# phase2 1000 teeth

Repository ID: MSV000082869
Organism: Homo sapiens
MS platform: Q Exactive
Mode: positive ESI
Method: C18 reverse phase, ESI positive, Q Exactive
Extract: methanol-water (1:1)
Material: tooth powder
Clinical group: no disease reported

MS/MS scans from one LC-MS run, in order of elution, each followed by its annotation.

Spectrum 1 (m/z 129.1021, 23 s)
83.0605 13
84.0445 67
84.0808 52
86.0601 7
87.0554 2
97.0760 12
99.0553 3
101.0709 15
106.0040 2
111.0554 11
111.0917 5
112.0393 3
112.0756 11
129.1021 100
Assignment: The ion is C6H13N2O+. Class: Carboxylic acids and derivatives.
Fragment ions: m/z 129.1021 C6H13N2O+ (precursor); m/z 112.0756 C6H10NO+ (NH3 lost); m/z 111.0917 C6H11N2+ (H2O lost); m/z 101.0709 C4H9N2O+ (C2H4 lost); m/z 99.0553 C4H7N2O+ (C2H6 lost); m/z 97.0760 C5H9N2+ (CH4O lost); m/z 86.0601 C4H8NO+ (C2H5N lost); m/z 84.0808 C5H10N+ (CH3NO lost); m/z 84.0445 C4H6NO+ (C2H7N lost); m/z 83.0605 C4H7N2+ (C2H6O lost)

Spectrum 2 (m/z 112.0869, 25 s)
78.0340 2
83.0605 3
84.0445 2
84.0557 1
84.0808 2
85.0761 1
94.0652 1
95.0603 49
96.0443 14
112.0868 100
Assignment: The ion is C5H10N3+.
Fragment ions: m/z 112.0868 C5H10N3+ (precursor); m/z 95.0603 C5H7N2+ (NH3 lost); m/z 83.0605 C4H7N2+ (CH3N lost)

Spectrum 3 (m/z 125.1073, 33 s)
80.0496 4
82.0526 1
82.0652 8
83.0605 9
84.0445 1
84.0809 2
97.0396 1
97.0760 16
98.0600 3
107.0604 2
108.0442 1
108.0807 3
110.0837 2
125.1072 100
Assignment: The ion is C7H13N2+.
Fragment ions: m/z 125.1072 C7H13N2+ (precursor); m/z 108.0807 C7H10N+ (NH3 lost); m/z 97.0760 C5H9N2+ (C2H4 lost); m/z 84.0809 C5H10N+ (C2H3N lost); m/z 83.0605 C4H7N2+ (C3H6 lost); m/z 82.0652 C5H8N+ (C2H5N lost); m/z 80.0496 C5H6N+ (C2H7N lost)

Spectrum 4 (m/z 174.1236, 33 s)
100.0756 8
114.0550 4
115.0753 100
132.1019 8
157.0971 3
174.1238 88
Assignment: Likely formula C7H15N3O2 ([M+H]+, ion C7H16N3O2+).
Fragment ions: m/z 174.1238 C7H16N3O2+ (precursor); m/z 132.1019 C6H14NO2+ (CH2N2 lost); m/z 115.0753 C6H11O2+ (CH5N3 lost); m/z 100.0756 C5H10NO+ (C2H6N2O lost)

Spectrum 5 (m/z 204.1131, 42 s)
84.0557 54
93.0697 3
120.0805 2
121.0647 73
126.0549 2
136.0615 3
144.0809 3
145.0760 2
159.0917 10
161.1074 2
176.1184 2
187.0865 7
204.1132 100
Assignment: Likely formula C11H13N3O ([M+H]+, ion C11H14N3O+).
Fragment ions: m/z 204.1132 C11H14N3O+ (precursor); m/z 187.0865 C11H11N2O+ (NH3 lost); m/z 159.0917 C10H11N2+ (CH3NO lost); m/z 121.0647 C8H9O+ (C3H5N3 lost); m/z 93.0697 C7H9+; m/z 84.0557 C3H6N3+

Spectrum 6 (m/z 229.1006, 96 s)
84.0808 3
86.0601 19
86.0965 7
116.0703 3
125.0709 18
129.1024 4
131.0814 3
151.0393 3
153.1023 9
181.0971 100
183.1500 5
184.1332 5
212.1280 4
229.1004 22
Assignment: Likely formula C10H16N2O2S ([M+H]+, ion C10H17N2O2S+). Class: Carboxylic acids and derivatives.
Ranked candidates for C10H16N2O2S [M+H]+: cyclo(methionylpropyl), CSCCC1NC(=O)C2CCCN2C1=O 47%; none of these 53%
Fragment ions: m/z 229.1004 C10H17N2O2S+ (precursor); m/z 181.0971 C9H13N2O2+ (CH4S lost); m/z 153.1023 C8H13N2O+ (C2H4OS lost); m/z 125.0709 C6H9N2O+; m/z 86.0965 C5H12N+; m/z 86.0601 C4H8NO+

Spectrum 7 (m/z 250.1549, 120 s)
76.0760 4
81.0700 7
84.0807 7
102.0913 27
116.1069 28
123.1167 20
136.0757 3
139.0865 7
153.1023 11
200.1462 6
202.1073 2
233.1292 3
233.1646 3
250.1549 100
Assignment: Likely formula C13H19N3O2 ([M+H]+, ion C13H20N3O2+).
Fragment ions: m/z 250.1549 C13H20N3O2+ (precursor); m/z 233.1292 C13H17N2O2+ (NH3 lost); m/z 153.1023 C8H13N2O+ (C5H7NO lost); m/z 139.0865 C7H11N2O+; m/z 136.0757 C8H10NO+; m/z 123.1167 C9H15+; m/z 116.1069 C6H14NO+; m/z 102.0913 C5H12NO+; m/z 84.0807 C5H10N+; m/z 81.0700 C6H9+; m/z 76.0760 C3H10NO+

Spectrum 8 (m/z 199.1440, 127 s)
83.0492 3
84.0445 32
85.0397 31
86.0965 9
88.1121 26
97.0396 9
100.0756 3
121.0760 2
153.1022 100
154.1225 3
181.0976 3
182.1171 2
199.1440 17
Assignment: The ion is C10H19N2O2+. Class: Carboxylic acids and derivatives.
Fragment ions: m/z 199.1440 C10H19N2O2+ (precursor); m/z 153.1022 C8H13N2O+ (C2H6O lost); m/z 97.0396 C4H5N2O+; m/z 88.1121 C5H14N+; m/z 86.0965 C5H12N+; m/z 85.0397 C3H5N2O+; m/z 84.0445 C4H6NO+

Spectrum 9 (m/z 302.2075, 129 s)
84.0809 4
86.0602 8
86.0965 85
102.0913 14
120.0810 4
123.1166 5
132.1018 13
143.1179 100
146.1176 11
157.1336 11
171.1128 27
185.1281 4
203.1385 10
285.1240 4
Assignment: Likely formula C14H27N3O4 ([M+H]+, ion C14H28N3O4+).
Ranked candidates for C14H27N3O4 [M+H]+: Ala-Val-Leu, CC(C)CC(NC(=O)C(NC(=O)C(C)N)C(C)C)C(=O)O 9%; Ala-Val-Ile, CCC(C)C(NC(=O)C(NC(=O)C(C)N)C(C)C)C(=O)O 6%; none of these 85%
Fragment ions: m/z 203.1385 C9H19N2O3+ (C5H9NO lost); m/z 185.1281 C9H17N2O2+; m/z 171.1128 C8H15N2O2+; m/z 157.1336 C8H17N2O+; m/z 146.1176 C7H16NO2+; m/z 143.1179 C7H15N2O+; m/z 132.1018 C6H14NO2+; m/z 123.1166 C9H15+; m/z 120.0810 C8H10N+; m/z 102.0913 C5H12NO+; m/z 86.0965 C5H12N+; m/z 86.0602 C4H8NO+

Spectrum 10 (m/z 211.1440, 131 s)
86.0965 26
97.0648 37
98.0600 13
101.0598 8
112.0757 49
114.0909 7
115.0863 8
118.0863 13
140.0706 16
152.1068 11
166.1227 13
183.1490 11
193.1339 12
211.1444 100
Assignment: The ion is C11H19N2O2+.
Fragment ions: m/z 211.1444 C11H19N2O2+ (precursor); m/z 193.1339 C11H17N2O+ (H2O lost); m/z 183.1490 C10H19N2O+ (CO lost); m/z 166.1227 C10H16NO+ (CH3NO lost); m/z 152.1068 C9H14NO+ (C2H5NO lost); m/z 140.0706 C7H10NO2+ (C4H9N lost); m/z 118.0863 C5H12NO2+ (C6H7N lost); m/z 115.0863 C5H11N2O+ (C6H8O lost); m/z 114.0909 C6H12NO+ (C5H7NO lost); m/z 112.0757 C6H10NO+ (C5H9NO lost); m/z 101.0598 C5H9O2+; m/z 98.0600 C5H8NO+; m/z 97.0648 C6H9O+; m/z 86.0965 C5H12N+

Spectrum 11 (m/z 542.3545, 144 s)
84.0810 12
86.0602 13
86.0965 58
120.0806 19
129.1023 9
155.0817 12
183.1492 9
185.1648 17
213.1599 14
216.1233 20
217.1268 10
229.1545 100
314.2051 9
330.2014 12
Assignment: Likely formula C26H47N5O7 ([M+H]+, ion C26H48N5O7+). Class: Polypeptides.
Fragment ions: m/z 330.2014 C15H28N3O5+; m/z 229.1545 C11H21N2O3+; m/z 216.1233 C10H18NO4+; m/z 213.1599 C11H21N2O2+; m/z 185.1648 C10H21N2O+; m/z 183.1492 C10H19N2O+; m/z 155.0817 C7H11N2O2+; m/z 129.1023 C6H13N2O+; m/z 120.0806 C8H10N+; m/z 86.0965 C5H12N+; m/z 86.0602 C4H8NO+; m/z 84.0810 C5H10N+

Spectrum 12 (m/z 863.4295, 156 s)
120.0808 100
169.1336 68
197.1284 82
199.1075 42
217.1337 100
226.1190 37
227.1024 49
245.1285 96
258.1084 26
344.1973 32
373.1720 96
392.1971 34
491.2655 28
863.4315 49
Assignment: Likely formula C43H58N8O11 ([M+H]+, ion C43H59N8O11+). Class: Peptidomimetics.
Fragment ions: m/z 863.4315 C43H59N8O11+ (precursor); m/z 344.1973 C19H26N3O3+; m/z 258.1084 C10H16N3O5+; m/z 245.1285 C14H17N2O2+; m/z 227.1024 C10H15N2O4+; m/z 226.1190 C10H16N3O3+; m/z 217.1337 C13H17N2O+; m/z 199.1075 C9H15N2O3+; m/z 197.1284 C10H17N2O2+; m/z 169.1336 C9H17N2O+; m/z 120.0808 C8H10N+

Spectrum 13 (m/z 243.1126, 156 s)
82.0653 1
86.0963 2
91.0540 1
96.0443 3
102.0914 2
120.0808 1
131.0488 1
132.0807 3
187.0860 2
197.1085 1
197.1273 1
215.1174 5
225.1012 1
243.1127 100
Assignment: The ion is C14H15N2O2+.
Fragment ions: m/z 243.1127 C14H15N2O2+ (precursor); m/z 225.1012 C14H13N2O+ (H2O lost); m/z 215.1174 C13H15N2O+ (CO lost); m/z 187.0860 C11H11N2O+ (C3H4O lost); m/z 132.0807 C9H10N+; m/z 131.0488 C9H7O+; m/z 120.0808 C8H10N+; m/z 96.0443 C5H6NO+; m/z 91.0540 C7H7+; m/z 82.0653 C5H8N+

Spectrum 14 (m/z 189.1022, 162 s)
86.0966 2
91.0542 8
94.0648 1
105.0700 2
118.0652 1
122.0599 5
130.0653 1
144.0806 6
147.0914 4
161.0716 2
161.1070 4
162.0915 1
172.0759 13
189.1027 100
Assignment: The ion is C11H13N2O+.
Fragment ions: m/z 189.1027 C11H13N2O+ (precursor); m/z 172.0759 C11H10NO+ (NH3 lost); m/z 162.0915 C10H12NO+ (HCN lost); m/z 161.1070 C10H13N2+ (CO lost); m/z 161.0716 C9H9N2O+ (C2H4 lost); m/z 147.0914 C9H11N2+ (C2H2O lost); m/z 144.0806 C10H10N+ (CH3NO lost); m/z 130.0653 C9H8N+ (C2H5NO lost); m/z 122.0599 C7H8NO+ (C4H5N lost); m/z 118.0652 C8H8N+ (C3H5NO lost); m/z 105.0700 C8H9+ (C3H4N2O lost); m/z 94.0648 C6H8N+ (C5H5NO lost); m/z 91.0542 C7H7+ (C4H6N2O lost)

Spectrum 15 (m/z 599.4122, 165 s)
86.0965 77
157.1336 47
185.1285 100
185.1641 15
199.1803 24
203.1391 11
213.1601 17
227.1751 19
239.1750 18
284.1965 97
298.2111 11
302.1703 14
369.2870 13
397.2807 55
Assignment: Likely formula C29H54N6O7 ([M+H]+, ion C29H55N6O7+).
Fragment ions: m/z 397.2807 C20H37N4O4+; m/z 369.2870 C19H37N4O3+; m/z 302.1703 C13H24N3O5+; m/z 284.1965 C14H26N3O3+; m/z 239.1750 C13H23N2O2+; m/z 227.1751 C12H23N2O2+; m/z 213.1601 C11H21N2O2+; m/z 203.1391 C9H19N2O3+; m/z 199.1803 C11H23N2O+; m/z 185.1641 C10H21N2O+; m/z 185.1285 C9H17N2O2+; m/z 157.1336 C8H17N2O+; m/z 86.0965 C5H12N+

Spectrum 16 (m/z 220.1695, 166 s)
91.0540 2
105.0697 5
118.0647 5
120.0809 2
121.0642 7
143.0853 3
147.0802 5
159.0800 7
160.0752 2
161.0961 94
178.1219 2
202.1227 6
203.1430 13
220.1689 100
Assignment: The ion is C14H22NO+.
Fragment ions: m/z 220.1689 C14H22NO+ (precursor); m/z 203.1430 C14H19O+ (NH3 lost); m/z 161.0961 C11H13O+ (C3H9N lost); m/z 147.0802 C10H11O+ (C4H11N lost); m/z 121.0642 C8H9O+ (C6H13N lost); m/z 118.0647 C8H8N+; m/z 105.0697 C8H9+

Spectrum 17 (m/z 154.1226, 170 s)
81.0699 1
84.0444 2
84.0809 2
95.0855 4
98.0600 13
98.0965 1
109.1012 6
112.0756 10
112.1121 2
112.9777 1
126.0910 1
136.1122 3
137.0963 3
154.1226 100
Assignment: Likely formula C9H15NO ([M+H]+, ion C9H16NO+).
Fragment ions: m/z 154.1226 C9H16NO+ (precursor); m/z 137.0963 C9H13O+ (NH3 lost); m/z 136.1122 C9H14N+ (H2O lost); m/z 126.0910 C7H12NO+ (C2H4 lost); m/z 112.1121 C7H14N+ (C2H2O lost); m/z 112.0756 C6H10NO+ (C3H6 lost); m/z 109.1012 C8H13+ (CH3NO lost); m/z 98.0965 C6H12N+ (C3H4O lost); m/z 98.0600 C5H8NO+ (C4H8 lost); m/z 95.0855 C7H11+ (C2H5NO lost); m/z 84.0809 C5H10N+ (C4H6O lost); m/z 84.0444 C4H6NO+ (C5H10 lost); m/z 81.0699 C6H9+ (C3H7NO lost)

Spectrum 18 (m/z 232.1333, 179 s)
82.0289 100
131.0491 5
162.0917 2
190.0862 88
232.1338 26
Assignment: The ion is C14H18NO2+.
Fragment ions: m/z 232.1338 C14H18NO2+ (precursor); m/z 190.0862 C11H12NO2+ (C3H6 lost); m/z 131.0491 C9H7O+; m/z 82.0289 C4H4NO+

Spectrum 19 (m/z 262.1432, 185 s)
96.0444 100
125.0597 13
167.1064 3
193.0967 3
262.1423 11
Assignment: Likely formula C15H19NO3 ([M+H]+, ion C15H20NO3+).
Fragment ions: m/z 262.1423 C15H20NO3+ (precursor); m/z 125.0597 C7H9O2+; m/z 96.0444 C5H6NO+

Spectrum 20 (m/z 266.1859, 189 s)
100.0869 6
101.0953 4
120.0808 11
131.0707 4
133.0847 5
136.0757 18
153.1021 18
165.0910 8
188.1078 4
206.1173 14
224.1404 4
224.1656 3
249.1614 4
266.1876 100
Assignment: Likely formula C14H23N3O2 ([M+H]+, ion C14H24N3O2+).
Fragment ions: m/z 266.1876 C14H24N3O2+ (precursor); m/z 224.1656 C13H22NO2+ (CH2N2 lost); m/z 224.1404 C11H18N3O2+ (C3H6 lost); m/z 206.1173 C12H16NO2+ (C2H8N2 lost); m/z 188.1078 C12H14NO+ (C2H10N2O lost); m/z 165.0910 C10H13O2+; m/z 153.1021 C8H13N2O+; m/z 136.0757 C8H10NO+; m/z 120.0808 C8H10N+; m/z 101.0953 C6H13O+; m/z 100.0869 C4H10N3+

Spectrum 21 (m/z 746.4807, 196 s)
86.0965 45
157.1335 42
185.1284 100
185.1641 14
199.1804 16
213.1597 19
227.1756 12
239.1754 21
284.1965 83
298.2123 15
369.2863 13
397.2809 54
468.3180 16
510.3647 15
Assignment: Likely formula C38H63N7O8 ([M+H]+, ion C38H64N7O8+). Class: Polypeptides.
Fragment ions: m/z 510.3647 C26H48N5O5+; m/z 468.3180 C23H42N5O5+; m/z 369.2863 C19H37N4O3+; m/z 298.2123 C15H28N3O3+; m/z 284.1965 C14H26N3O3+; m/z 239.1754 C13H23N2O2+; m/z 227.1756 C12H23N2O2+; m/z 213.1597 C11H21N2O2+; m/z 199.1804 C11H23N2O+; m/z 185.1641 C10H21N2O+; m/z 185.1284 C9H17N2O2+; m/z 157.1335 C8H17N2O+; m/z 86.0965 C5H12N+

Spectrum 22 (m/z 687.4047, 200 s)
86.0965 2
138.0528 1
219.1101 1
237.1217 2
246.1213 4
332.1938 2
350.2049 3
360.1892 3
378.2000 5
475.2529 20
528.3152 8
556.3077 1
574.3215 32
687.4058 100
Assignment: Likely formula C33H56N6O8 ([M+Na]+, ion C33H56N6NaO8+). Class: Polypeptides.
Fragment ions: m/z 687.4058 C33H56N6NaO8+ (precursor); m/z 528.3152 C26H43N5NaO5+; m/z 246.1213 C11H17N3NaO2+; m/z 237.1217 C10H18N2NaO3+; m/z 138.0528 C5H9NNaO2+; m/z 86.0965 C5H12N+

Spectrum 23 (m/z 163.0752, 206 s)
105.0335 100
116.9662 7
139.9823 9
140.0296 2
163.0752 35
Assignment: The ion is C10H11O2+.
Ranked candidates for C10H10O2 [M+H]+: Allyl benzoate, C=CCOC(=O)c1ccccc1 48%; Benzoylacetone, CC(=O)CC(=O)c1ccccc1 17%; none of these 35%
Fragment ions: m/z 163.0752 C10H11O2+ (precursor); m/z 105.0335 C7H5O+ (C3H6O lost)

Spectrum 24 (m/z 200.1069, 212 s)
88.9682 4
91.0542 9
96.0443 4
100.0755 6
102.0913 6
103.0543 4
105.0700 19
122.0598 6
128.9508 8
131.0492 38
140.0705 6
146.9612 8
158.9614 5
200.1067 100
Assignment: The ion is C13H14NO+.
Fragment ions: m/z 200.1067 C13H14NO+ (precursor); m/z 131.0492 C9H7O+ (C4H7N lost); m/z 122.0598 C7H8NO+ (C6H6 lost); m/z 105.0700 C8H9+ (C5H5NO lost); m/z 103.0543 C8H7+ (C5H7NO lost); m/z 100.0755 C5H10NO+; m/z 96.0443 C5H6NO+; m/z 91.0542 C7H7+

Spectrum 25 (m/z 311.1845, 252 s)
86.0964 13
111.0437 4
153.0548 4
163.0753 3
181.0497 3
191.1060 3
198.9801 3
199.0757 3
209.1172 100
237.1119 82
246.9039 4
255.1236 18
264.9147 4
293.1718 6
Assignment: Neutral formula C18H26NO2 ([M+Na]+); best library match pranolium, SMILES CC(C)[N+](C)(C)CC(O)COc1cccc2ccccc12. Compound class: Benzenoids / Naphthalenes.
Fragment ions: m/z 255.1236 C14H18NNaO2+•; m/z 237.1119 C14H16NNaO+•; m/z 209.1172 C13H16NNa+•; m/z 191.1060 C12H15O2+; m/z 111.0437 C6H7O2+

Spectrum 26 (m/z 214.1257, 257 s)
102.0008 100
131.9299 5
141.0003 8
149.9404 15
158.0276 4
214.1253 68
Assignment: Octhilinone, CCCCCCCCn1sccc1=O; C11H19NOS, [M+H]+. No standard was run.
Ranked candidates for C11H19NOS [M+H]+: Octhilinone, CCCCCCCCn1sccc1=O 97%; none of these 3%
Fragment ions: m/z 214.1253 C11H20NOS+ (precursor); m/z 102.0008 C3H4NOS+

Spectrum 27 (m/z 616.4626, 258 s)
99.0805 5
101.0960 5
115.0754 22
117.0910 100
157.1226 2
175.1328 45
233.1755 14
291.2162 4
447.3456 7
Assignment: [M+NH4]+ of C30H62O11: PPG (10), CC(O)COC(C)COC(C)COC(C)COC(C)COC(C)COC(C)COC(C)COC(C)COC(C)CO, or an isomer much like it. Class: Organooxygen compounds.
Ranked candidates for C30H62O11 [M+NH4]+: PPG (10), CC(O)COC(C)COC(C)COC(C)COC(C)COC(C)COC(C)COC(C)COC(C)COC(C)CO 48%; CC(O)COC(C)COC(C)COC(C)COC(C)COCC(C)OCC(C)OCC(C)OCC(C)OCC(C)O 10%; none of these 42%
Fragment ions: m/z 291.2162 C15H31O5+; m/z 233.1755 C12H25O4+; m/z 175.1328 C9H19O3+; m/z 117.0910 C6H13O2+; m/z 115.0754 C6H11O2+; m/z 101.0960 C6H13O+; m/z 99.0805 C6H11O+

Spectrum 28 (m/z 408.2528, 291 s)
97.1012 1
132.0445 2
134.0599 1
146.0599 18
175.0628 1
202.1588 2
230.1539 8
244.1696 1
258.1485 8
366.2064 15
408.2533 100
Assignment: The ion is C26H34NO3+.
Fragment ions: m/z 408.2533 C26H34NO3+ (precursor); m/z 366.2064 C23H28NO3+ (C3H6 lost); m/z 258.1485 C16H20NO2+; m/z 230.1539 C15H20NO+; m/z 202.1588 C14H20N+; m/z 146.0599 C9H8NO+; m/z 132.0445 C8H6NO+; m/z 97.1012 C7H13+

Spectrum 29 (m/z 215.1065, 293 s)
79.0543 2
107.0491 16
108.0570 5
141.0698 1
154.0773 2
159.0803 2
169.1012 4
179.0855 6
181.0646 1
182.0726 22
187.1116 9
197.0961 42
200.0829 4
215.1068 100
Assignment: The ion is C14H15O2+.
Fragment ions: m/z 215.1068 C14H15O2+ (precursor); m/z 197.0961 C14H13O+ (H2O lost); m/z 187.1116 C13H15O+ (CO lost); m/z 182.0726 C13H10O+•; m/z 179.0855 C14H11+ (2 H2O lost); m/z 169.1012 C13H13+ (CH2O2 lost); m/z 108.0570 C7H8O+•; m/z 107.0491 C7H7O+; m/z 79.0543 C6H7+

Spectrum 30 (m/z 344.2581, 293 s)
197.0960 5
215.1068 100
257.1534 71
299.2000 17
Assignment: Tentative composition C22H34NO2+.
Fragment ions: m/z 299.2000 C20H27O2+ (C2H7N lost); m/z 257.1534 C17H21O2+ (C5H13N lost); m/z 215.1068 C14H15O2+

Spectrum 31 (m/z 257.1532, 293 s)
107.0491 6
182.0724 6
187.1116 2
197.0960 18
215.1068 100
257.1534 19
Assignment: The ion is C17H21O2+. Class: Prenol lipids.
Fragment ions: m/z 257.1534 C17H21O2+ (precursor); m/z 215.1068 C14H15O2+ (C3H6 lost); m/z 197.0960 C14H13O+ (C3H8O lost); m/z 107.0491 C7H7O+

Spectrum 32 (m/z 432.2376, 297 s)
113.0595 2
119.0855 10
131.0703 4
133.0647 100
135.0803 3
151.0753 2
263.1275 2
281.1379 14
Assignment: The ion is C24H34NO6+. Class: Benzene and substituted derivatives.
Fragment ions: m/z 281.1379 C15H21O5+; m/z 133.0647 C9H9O+; m/z 131.0703 C6H11O3+; m/z 119.0855 C9H11+

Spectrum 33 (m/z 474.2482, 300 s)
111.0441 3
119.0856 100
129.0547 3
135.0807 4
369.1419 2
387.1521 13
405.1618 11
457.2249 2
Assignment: Formula C25H33N5O3 ([M+Na]+), rings plus double bonds: 12. No structure assigned.
Fragment ions: m/z 135.0807 C9H11O+; m/z 119.0856 C9H11+
